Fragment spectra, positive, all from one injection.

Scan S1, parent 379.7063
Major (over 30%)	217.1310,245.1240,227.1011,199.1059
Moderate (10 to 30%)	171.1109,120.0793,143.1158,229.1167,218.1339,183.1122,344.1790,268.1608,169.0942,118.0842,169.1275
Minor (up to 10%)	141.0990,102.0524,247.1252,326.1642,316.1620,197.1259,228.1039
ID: No confident match or formula. tR 4.4 min.

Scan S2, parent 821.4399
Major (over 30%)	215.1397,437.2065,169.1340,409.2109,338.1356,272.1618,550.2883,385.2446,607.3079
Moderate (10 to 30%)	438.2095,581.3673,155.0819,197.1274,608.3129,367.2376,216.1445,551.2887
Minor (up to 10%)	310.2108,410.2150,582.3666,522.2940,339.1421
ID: Ion C38H61N8O12+, likely [M+H]+ of C38H60N8O12; structure open. Likely class: Polypeptides. tR 4.4 min.
Assigned peaks: 155.0819 C7H11N2O2+; 169.1340 C9H17N2O+; 197.1274 C10H17N2O2+; 310.2108 C16H28N3O3+
Ranked candidates for C38H60N8O12 [M+H]+: CC(C)CC(NC(=O)C(NC(=O)C1CCCN1C(=O)C(CCC(=O)O)NC(=O)C1CCC(=O)N1)C(C)C)C(=O)NCC(=O)N1CCCC1C(=O)NC(C(=O)O)C(C)C (in silico): 20%; not listed: 80%

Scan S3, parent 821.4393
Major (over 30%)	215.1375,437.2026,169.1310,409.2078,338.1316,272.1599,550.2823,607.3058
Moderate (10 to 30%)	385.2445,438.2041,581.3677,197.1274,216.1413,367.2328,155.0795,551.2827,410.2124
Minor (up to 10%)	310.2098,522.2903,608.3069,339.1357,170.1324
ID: Ion C38H61N8O12+, likely [M+H]+ of C38H60N8O12; structure open. Likely class: Polypeptides. tR 4.5 min.
Assigned peaks: 197.1274 C10H17N2O2+; 215.1375 C10H19N2O3+; 310.2098 C16H28N3O3+
Ranked candidates for C38H60N8O12 [M+H]+: CC(C)CC(NC(=O)C(NC(=O)C1CCCN1C(=O)C(CCC(=O)O)NC(=O)C1CCC(=O)N1)C(C)C)C(=O)NCC(=O)N1CCCC1C(=O)NC(C(=O)O)C(C)C (in silico): 20%; not listed: 80%

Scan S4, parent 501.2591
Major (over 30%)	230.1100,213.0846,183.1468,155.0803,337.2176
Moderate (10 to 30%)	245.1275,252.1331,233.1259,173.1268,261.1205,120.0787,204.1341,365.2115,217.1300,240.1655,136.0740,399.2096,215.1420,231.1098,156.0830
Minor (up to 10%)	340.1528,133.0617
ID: No annotation. tR 4.5 min.

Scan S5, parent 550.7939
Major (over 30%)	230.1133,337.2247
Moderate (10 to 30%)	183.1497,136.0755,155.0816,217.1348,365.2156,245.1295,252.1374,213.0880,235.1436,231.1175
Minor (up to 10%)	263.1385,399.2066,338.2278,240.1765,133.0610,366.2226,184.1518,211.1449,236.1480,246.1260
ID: Unassigned. tR 4.7 min.

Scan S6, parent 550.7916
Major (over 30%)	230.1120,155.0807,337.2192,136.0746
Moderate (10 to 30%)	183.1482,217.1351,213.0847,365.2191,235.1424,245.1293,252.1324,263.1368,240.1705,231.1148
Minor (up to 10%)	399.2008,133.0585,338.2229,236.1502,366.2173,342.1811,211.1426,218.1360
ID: Unassigned. tR 4.7 min.

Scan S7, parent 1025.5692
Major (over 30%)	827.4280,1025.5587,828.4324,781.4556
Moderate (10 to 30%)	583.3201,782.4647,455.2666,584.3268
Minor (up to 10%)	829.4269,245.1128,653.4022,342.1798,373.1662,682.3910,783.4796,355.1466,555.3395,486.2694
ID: Unknown. tR 4.7 min.

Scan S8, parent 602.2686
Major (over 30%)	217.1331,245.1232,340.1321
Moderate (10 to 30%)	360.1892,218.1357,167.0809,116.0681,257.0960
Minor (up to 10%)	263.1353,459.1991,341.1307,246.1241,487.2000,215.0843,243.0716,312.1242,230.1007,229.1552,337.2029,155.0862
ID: Ion C29H40N5O7S+, likely [M+H]+ of C29H39N5O7S; structure open. tR 4.8 min.
Assigned peaks: 167.0809 C8H11N2O2+; 217.1331 C13H17N2O+; 243.0716 C8H11N4O5+; 245.1232 C9H17N4O4+; 459.1991 C26H27N4O4+; 487.2000 C24H31N4O5S+
Ranked candidates for C29H39N5O7S [M+H]+: CSCCC(NC(=O)C1CCC(=O)N1)C(=O)N1CCCC1C(=O)NC(Cc1ccccc1)C(=O)N1CCCC1C(=O)O (in silico): 22%; not listed: 78%

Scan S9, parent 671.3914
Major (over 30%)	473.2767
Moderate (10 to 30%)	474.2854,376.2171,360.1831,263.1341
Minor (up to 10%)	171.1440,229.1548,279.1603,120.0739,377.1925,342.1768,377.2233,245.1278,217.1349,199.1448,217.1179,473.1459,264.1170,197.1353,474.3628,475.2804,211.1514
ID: Not annotated. tR 4.9 min.

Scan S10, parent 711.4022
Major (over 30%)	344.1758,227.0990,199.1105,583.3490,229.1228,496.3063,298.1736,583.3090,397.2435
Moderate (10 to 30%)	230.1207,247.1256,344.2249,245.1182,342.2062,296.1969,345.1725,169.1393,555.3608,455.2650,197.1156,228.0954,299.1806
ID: Not annotated. tR 5.4 min.

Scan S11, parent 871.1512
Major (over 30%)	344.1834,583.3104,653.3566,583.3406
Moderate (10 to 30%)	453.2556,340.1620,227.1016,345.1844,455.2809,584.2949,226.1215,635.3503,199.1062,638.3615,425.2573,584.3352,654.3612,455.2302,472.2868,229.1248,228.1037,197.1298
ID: Unassigned. tR 5.8 min.

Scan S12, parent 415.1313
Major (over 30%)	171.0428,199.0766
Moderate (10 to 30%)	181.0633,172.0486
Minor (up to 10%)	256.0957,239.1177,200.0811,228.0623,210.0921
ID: [M+H]+, C21H22N2O5S, CCOc1ccc2ccccc2c1C(=O)NC1C(=O)N2C1SC(C)(C)C2C(=O)O, nafcillin [level 2]. Compound class: Carboxylic acids and derivatives. tR 6.1 min.
Assigned peaks: 199.0766 C10H15O2S+; 239.1177 C15H15N2O+; 256.0957 C15H14NO3+

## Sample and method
Species: Staphylococcus aureus
Mass spectrometer: impact
Study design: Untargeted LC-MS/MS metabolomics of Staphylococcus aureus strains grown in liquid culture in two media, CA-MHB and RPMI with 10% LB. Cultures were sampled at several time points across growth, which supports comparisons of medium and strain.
Run details: medium: RPMI + 10% LB; method: positive polarity, MS2; strain: D712; time: 1.50 h
Study: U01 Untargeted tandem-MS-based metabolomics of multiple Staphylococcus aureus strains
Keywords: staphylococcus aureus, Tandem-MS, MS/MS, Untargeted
